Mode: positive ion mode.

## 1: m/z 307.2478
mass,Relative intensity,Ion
173.1536,100,C10H21O2+
115.1121,85,C7H15O+
117.0912,60,C6H13O2+
289.1798,47,
95.0861,39,C7H11+
107.0860,31,C8H11+
123.0810,29,C8H11O+
119.0860,28,C9H11+
121.1015,27,C9H13+
81.0705,23,C6H9+
109.1016,22,C8H13+
137.0961,22,C9H13O+
261.1848,21,
121.0654,21,C8H9O+
179.1072,21,
159.1169,19,C12H15+
234.1942,19,
271.1691,18,
135.0812,18,C9H11O+
97.0652,18,C6H9O+
135.1172,17,C10H15+
161.1325,17,C12H17+
145.1014,16,C11H13+
229.1590,16,
93.0704,15,C7H9+
147.1172,15,C11H15+
247.1326,15,
157.1014,14,
243.1745,14,
289.2146,14,
97.1018,13,C7H13+
79.0550,13,C6H7+
133.1014,13,C10H13+
289.1484,13,
173.1330,13,
173.0965,13,
What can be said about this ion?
Likely formula C16H34O5 ([M+H]+, ion C16H35O5+). It comes off at 9.1 min.
Possible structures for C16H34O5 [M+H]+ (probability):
CCCCOCC(C)OCC(C)OCC(C)OCC(C)O (0.09)
2-[2-[2-(2-butoxypropoxy)propoxy]propoxy]propan-1-ol, CCCCOC(C)COC(C)COC(C)COC(C)CO (0.03)
not listed (0.88)

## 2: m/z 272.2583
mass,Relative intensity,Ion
272.2592,100,C16H34NO2+ precursor
104.0710,21,C4H10NO2+
210.1856,8,C13H24NO+
255.1956,6,
95.0861,5,C7H11+
228.1955,4,C13H26NO2+
254.2478,4,C16H32NO+
109.1015,4,C8H13+
175.1481,3,
212.2376,3,C14H30N+
237.1852,2,
83.0862,2,C6H11+
81.0705,2,C6H9+
199.0963,2,
147.1171,2,C11H15+
121.1016,1,C9H13+
193.1592,1,
133.1018,1,C10H13+
255.1602,1,
107.0859,1,C8H11+
137.0962,1,C9H13O+
85.1017,1,C6H13+
119.0860,1,C9H11+
85.0655,1,C5H9O+
93.0704,1,C7H9+
97.1017,1,C7H13+
211.1694,1,
177.1644,1,C13H21+
105.0705,1,
219.1753,1,
151.1483,1,
195.1389,1,
149.1323,1,
139.0756,1,
79.0549,1,
123.1167,1,
What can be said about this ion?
The ion is C16H34NO2+. It comes off at 9.1 min.

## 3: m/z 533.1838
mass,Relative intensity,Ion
498.1469,100,C21H21FN9O3S+
533.1841,33,C21H26FN10O4S+ precursor
515.1733,32,C21H24FN10O3S+
145.0795,7,C6H13N2S+
276.0894,7,
350.1106,5,
344.9766,5,
91.0578,5,C4H11S+
472.1304,4,
What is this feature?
Level 4: C21H25FN10O4S | [M+H]+. It comes off at 9.1 min.

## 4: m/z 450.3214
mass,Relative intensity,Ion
215.1279,100,C11H19O4+
273.1696,36,C14H25O5+
111.0444,31,C6H7O2+
414.3004,23,C26H40NO3+
201.1122,22,C10H17O4+
129.0547,17,C6H9O3+
143.0703,14,C7H11O3+
401.2176,9,
339.2679,9,C24H35O+
415.2317,8,
101.0601,7,C5H9O2+
321.2575,7,C24H33+
161.0808,6,C7H13O4+
83.0497,6,C5H7O+
147.0655,4,C6H11O4+
115.0757,4,C6H11O2+
183.1018,4,C10H15O3+
76.0398,3,
Identity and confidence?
The ion is C26H44NO5+. It comes off at 9.2 min.

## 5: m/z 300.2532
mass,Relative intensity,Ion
109.1015,100,C8H13+
155.1065,35,C9H15O2+
97.0653,29,C6H9O+
127.1119,29,C8H15O+
237.1847,23,C15H25O2+
95.0860,16,C7H11+
173.1177,14,C9H17O3+
191.1794,11,C14H23+
255.1954,11,C15H27O3+
121.1014,10,C9H13+
107.0857,9,C8H11+
265.1802,8,
247.1694,7,
81.0706,7,C6H9+
283.1903,7,
229.1952,6,C17H25+
123.1172,6,C9H15+
219.1741,6,C15H23O+
189.1638,6,C14H21+
113.0601,6,C6H9O2+
115.0759,6,C6H11O2+
247.2064,6,C17H27O+
85.0655,5,C5H9O+
135.1171,5,C10H15+
89.0603,5,
111.0809,5,C7H11O+
125.0963,5,C8H13O+
83.0862,5,C6H11+
161.1327,5,C12H17+
137.0965,4,C9H13O+
147.1169,4,C11H15+
110.1050,4,
225.1495,4,
133.1015,4,
119.0859,4,
177.1644,3,
Which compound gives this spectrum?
Likely formula C17H30O3 ([M+NH4]+, ion C17H34NO3+). It comes off at 9.2 min.

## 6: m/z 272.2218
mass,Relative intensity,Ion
237.1848,100,C15H25O2+
191.1793,50,C14H23+
109.1015,32,C8H13+
219.1742,31,C15H23O+
255.1953,27,
107.0858,17,C8H11+
121.1013,16,C9H13+
177.1637,14,C13H21+
113.0600,13,C6H9O2+
95.0860,12,C7H11+
179.1429,11,
135.1168,11,C10H15+
161.1324,11,C12H17+
151.1117,8,
201.1637,8,C15H21+
175.1482,8,C13H19+
137.0961,8,C9H13O+
163.1480,7,C12H19+
177.1275,6,C12H17O+
111.0807,6,C7H11O+
113.0963,5,C7H13O+
83.0860,5,
85.0653,5,
123.1170,5,C9H15+
125.0962,4,C8H13O+
226.9472,3,
149.1326,3,C11H17+
What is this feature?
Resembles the [M+NH4]+ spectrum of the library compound (C=CC(C)(O)CCC=C(C)C1CC=C(C)C(=O)O1, m/z 268.1907); the precursor differs by +H4. Likely C15H26O3, observed as [M+NH4]+. The link is tentative. It comes off at 9.2 min.

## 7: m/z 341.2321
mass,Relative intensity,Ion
287.2003,100,C19H27O2+
305.2111,93,C19H29O3+
109.1015,92,C8H13+
137.0960,84,C9H13O+
149.1326,71,C11H17+
95.0861,66,C7H11+
177.1275,59,C12H17O+
277.2161,59,C18H29O2+
107.0857,52,C8H11+
121.1014,51,C9H13+
295.2268,46,C18H31O3+
269.1899,46,C19H25O+
235.2061,41,C16H27O+
151.1116,39,C10H15O+
123.1170,37,C9H15+
151.1482,35,C11H19+
323.2213,35,
155.1070,32,C9H15O2+
83.0862,32,C6H11+
135.1167,29,C10H15+
133.1011,28,C10H13+
119.0859,27,C9H11+
259.2060,26,C18H27O+
179.1429,25,C12H19O+
81.0706,25,C6H9+
123.0803,24,C8H11O+
125.0965,21,C8H13O+
165.1272,18,C11H17O+
161.1324,17,C12H17+
143.1068,16,C8H15O2+
93.0705,16,C7H9+
201.1637,16,
97.0653,16,C6H9O+
147.1168,16,C11H15+
97.1016,16,C7H13+
217.1953,16,C16H25+
Annotation?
Likely formula C19H32O5 ([M+H]+, ion C19H33O5+). It comes off at 9.2 min.

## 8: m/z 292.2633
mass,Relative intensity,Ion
247.2056,100,C17H27O+
163.1117,71,C11H15O+
292.2635,54,C19H34NO+ precursor
191.1430,10,C13H19O+
149.0961,9,C10H13O+
177.1273,7,C12H17O+
135.0806,6,C9H11O+
Identity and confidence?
The ion is C19H34NO+. Class: Benzene and substituted derivatives. It comes off at 9.2 min.

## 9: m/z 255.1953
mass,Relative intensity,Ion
237.1848,100,C15H25O2+
191.1795,67,C14H23+
109.1015,65,C8H13+
121.1014,47,C9H13+
219.1744,41,C15H23O+
107.0860,39,C8H11+
95.0861,35,C7H11+
98.9846,30,
135.1170,28,C10H15+
161.1325,27,C12H17+
177.1638,27,C13H21+
137.0962,23,C9H13O+
179.1431,22,C12H19O+
151.1118,18,C10H15O+
201.1636,16,C15H21+
113.0600,16,C6H9O2+
123.1170,15,C9H15+
83.0861,14,C6H11+
175.1481,14,C13H19+
214.2532,13,
177.1277,13,C12H17O+
81.0705,13,C6H9+
159.1169,12,C12H15+
111.0808,12,C7H11O+
163.1480,11,C12H19+
123.0806,10,C8H11O+
85.0654,10,C5H9O+
133.1013,10,C10H13+
93.0702,9,C7H9+
99.0808,7,C6H11O+
149.1326,7,C11H17+
119.0860,7,C9H11+
139.1120,6,C9H15O+
125.0965,6,C8H13O+
113.0965,6,C7H13O+
255.1964,5,C15H27O3+ precursor
Annotation?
The ion is C15H27O3+. It comes off at 9.3 min.

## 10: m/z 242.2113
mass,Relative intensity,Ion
242.2113,100,C14H28NO2+ precursor
210.1852,29,C13H24NO+
95.0860,24,C7H11+
81.0705,17,C6H9+
109.1015,16,C8H13+
175.1481,15,C13H19+
83.0861,11,C6H11+
225.1846,10,C14H25O2+
133.1011,9,C10H13+
93.0704,8,C7H9+
181.9729,7,
119.0860,5,C9H11+
91.0548,5,C7H7+
107.0859,5,C8H11+
193.1595,5,C13H21O+
97.1018,4,C7H13+
79.0549,4,C6H7+
111.0808,4,C7H11O+
121.1013,4,C9H13+
147.1168,4,C11H15+
192.1733,4,
97.0655,4,C6H9O+
105.0704,4,C8H9+
149.1325,3,C11H17+
137.0959,2,
100.0760,2,C5H10NO+
122.1047,2,
123.1169,2,C9H15+
135.1169,2,
98.0970,2,C6H12N+
100.1125,2,C6H14N+
199.9835,1,
99.0809,1,C6H11O+
123.0806,1,C8H11O+
85.0651,1,C5H9O+
114.0913,1,C6H12NO+
What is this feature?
The ion is C14H28NO2+. It comes off at 9.4 min.

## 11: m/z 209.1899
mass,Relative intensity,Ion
209.1900,100,C14H25O+ precursor
125.0963,65,C8H13O+
153.1275,59,C10H17O+
95.0861,38,C7H11+
135.1170,33,C10H15+
107.0860,24,C8H11+
109.1015,22,C8H13+
84.9604,16,
121.1015,15,C9H13+
83.0861,15,C6H11+
111.0809,14,C7H11O+
85.1020,14,C6H13+
153.0912,13,
83.0497,11,C5H7O+
167.1433,11,C11H19O+
93.0706,11,C7H9+
81.0704,10,C6H9+
191.1791,9,C14H23+
149.0959,9,
149.1325,8,C11H17+
123.1169,6,C9H15+
97.0652,6,C6H9O+
191.1426,6,
139.1112,6,C9H15O+
135.0804,5,
109.0650,5,C7H9O+
85.0656,5,C5H9O+
102.9708,4,
173.1331,4,
133.1009,4,
143.9967,4,
99.0446,3,
97.1018,3,C7H13+
120.9809,3,
163.1482,3,C12H19+
119.0857,3,
Annotation?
The ion is C14H25O+. It comes off at 9.4 min.

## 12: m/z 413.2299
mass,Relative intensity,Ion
243.0993,100,C8H20O6P+
143.0105,38,C2H8O5P+
98.9847,37,H4O4P+
343.1878,34,C14H32O7P+
199.0732,26,C6H16O5P+
83.0861,21,C6H11+
101.0966,20,C6H13O+
125.0000,15,C2H6O4P+
115.0757,9,C6H11O2+
333.2219,8,
109.1014,5,C8H13+
89.0601,5,C4H9O2+
299.1621,5,C12H28O6P+
187.0368,4,C4H12O6P+
95.0860,4,C7H11+
121.1015,4,
107.0862,3,
Identity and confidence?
Likely formula C18H37O8P ([M+H]+, ion C18H38O8P+). It comes off at 9.4 min.

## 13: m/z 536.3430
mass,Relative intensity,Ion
215.1278,100,C11H19O4+
429.2481,63,
111.0444,47,C6H7O2+
129.0548,47,C6H9O3+
301.2010,38,C16H29O5+
101.0602,31,C5H9O2+
147.0652,30,C6H11O4+
287.1850,24,C15H27O5+
415.2319,18,
501.3061,14,C26H45O9+
201.1122,12,C10H17O4+
197.1176,10,C11H17O3+
83.0498,8,C5H7O+
179.1072,7,C11H15O2+
133.1012,5,C10H13+
97.0654,5,C6H9O+
104.1073,4,
429.1895,4,
109.1017,3,
121.1014,3,
107.0864,3,
183.1021,3,
What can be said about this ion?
Likely formula C26H46O10 ([M+NH4]+, ion C26H50NO10+). It comes off at 9.4 min.

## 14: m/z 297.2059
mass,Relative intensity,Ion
135.1169,100,C10H15+
109.1016,79,C8H13+
95.0860,79,C7H11+
261.1853,48,C17H25O2+
107.0859,47,C8H11+
279.1961,46,C17H27O3+
81.0706,44,C6H9+
297.2065,44,C17H29O4+ precursor
123.1172,41,C9H15+
121.1015,41,C9H13+
149.1326,40,C11H17+
279.2321,32,
133.1013,30,C10H13+
83.0860,29,C6H11+
93.0704,27,C7H9+
137.0959,23,C9H13O+
125.0961,23,
111.0444,23,C6H7O2+
251.2009,23,C16H27O2+
119.0858,20,C9H11+
243.1748,20,
161.1325,19,
123.0807,19,C8H11O+
147.1169,19,C11H15+
233.1907,19,
215.1793,18,
111.0809,17,C7H11O+
167.1064,17,C10H15O2+
97.0652,17,C6H9O+
149.0962,16,
139.0757,16,C8H11O2+
85.0650,15,C5H9O+
173.1327,15,
137.1327,14,C10H17+
97.1018,14,C7H13+
261.2212,14,
Identity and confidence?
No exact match. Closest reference: FA 17:2;O ([M+H-H2O]+ 265.2162), shifted by +31.9898 (+O2). That gives C17H29O4+. Treat the relationship as a lead only. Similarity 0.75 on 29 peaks. It comes off at 9.5 min.

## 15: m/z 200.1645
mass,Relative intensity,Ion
95.0860,100,C7H11+
81.0705,94,C6H9+
147.1169,58,C11H15+
85.0653,50,C5H9O+
165.1275,36,C11H17O+
105.0702,16,C8H9+
183.1379,16,C11H19O2+
119.0856,15,C9H11+
123.1169,13,C9H15+
121.1014,11,C9H13+
91.0546,9,C7H7+
99.0810,9,C6H11O+
200.1662,9,C11H22NO2+ precursor
97.0651,9,C6H9O+
88.0763,8,C4H10NO+
79.0547,7,C6H7+
137.1325,7,C10H17+
128.9511,7,
130.1227,6,C7H16NO+
146.9615,6,
107.0861,5,C8H11+
135.1165,5,C10H15+
83.0860,5,C6H11+
90.9771,4,
171.1812,4,
93.0708,4,
158.9615,4,
123.0807,4,
113.0602,4,
What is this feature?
The ion is C11H22NO2+. It comes off at 9.6 min.

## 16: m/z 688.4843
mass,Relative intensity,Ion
131.0704,100,C6H11O3+
117.0913,32,C6H13O2+
103.0758,14,C5H11O2+
175.1329,12,C9H19O3+
233.1754,5,C12H25O4+
115.0758,4,C6H11O2+
189.1124,3,
What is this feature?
Likely formula C33H66O13 ([M+NH4]+, ion C33H70NO13+). It comes off at 9.6 min.
Possible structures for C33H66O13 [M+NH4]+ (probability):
CC(O)COC(C)COC(C)COC(C)COC(C)COC(C)COC(C)COC(C)COC(C)COC(C)COC(C)C(=O)O (in silico) (0.12)
CC(O)COC(C)COC(C)COC(C)COC(C)COC(C)COC(C)COC(C)COC(C)COC(C)COCCC(=O)O (0.06)
not listed (0.82)

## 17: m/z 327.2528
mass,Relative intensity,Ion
109.1016,100,C8H13+
95.0861,91,C7H11+
121.1014,79,C9H13+
81.0704,65,C6H9+
139.1117,46,C9H15O+
107.0858,46,C8H11+
98.9847,43,
123.1169,41,C9H15+
277.2171,41,C18H29O2+
135.1168,40,C10H15+
113.0965,34,C7H13O+
93.0702,32,C7H9+
83.0861,31,C6H11+
133.1010,30,C10H13+
91.0546,30,C7H7+
291.2006,29,
309.2431,28,C19H33O3+
291.2318,28,C19H31O2+
149.1328,26,C11H17+
97.1016,24,C7H13+
119.0859,23,C9H11+
161.1325,22,C12H17+
123.0807,22,C8H11O+
85.1017,22,C6H13+
137.1325,22,C10H17+
111.0808,22,C7H11O+
149.0964,21,C10H13O+
155.1067,20,C9H15O2+
163.1483,19,C12H19+
147.1171,19,C11H15+
111.1170,18,C8H15+
131.0857,18,C10H11+
85.0653,17,C5H9O+
295.2261,17,
175.1123,17,C12H15O+
263.2014,17,C17H27O2+
Best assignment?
The ion is C19H35O4+. It comes off at 9.6 min.

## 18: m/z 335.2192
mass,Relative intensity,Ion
335.2193,100,C18H32NaO4+ precursor
247.2033,34,C15H28NaO+
317.2090,29,C18H30NaO3+
199.1693,13,C12H23O2+
273.2190,8,C17H30NaO+
289.2137,4,C17H30NaO2+
111.0056,2,C3H4NaO3+
95.0861,2,C7H11+
235.1324,2,
109.1015,1,C8H13+
107.0858,1,C8H11+
81.0705,1,
135.1168,1,
123.0810,1,
What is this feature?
Likely formula C18H32O4 ([M+Na]+, ion C18H32NaO4+). It comes off at 9.6 min.

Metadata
Source given for the study: environmental samples
Instrument: Q Exactive
Sample: material: seawater dissolved organic matter; extract: solid phase extraction (PPL), methanol elution; setting: reef; depth (m): 10; method: C18 reverse phase, Q Exactive
Project: DOM samples from Aruba 2019
Accession: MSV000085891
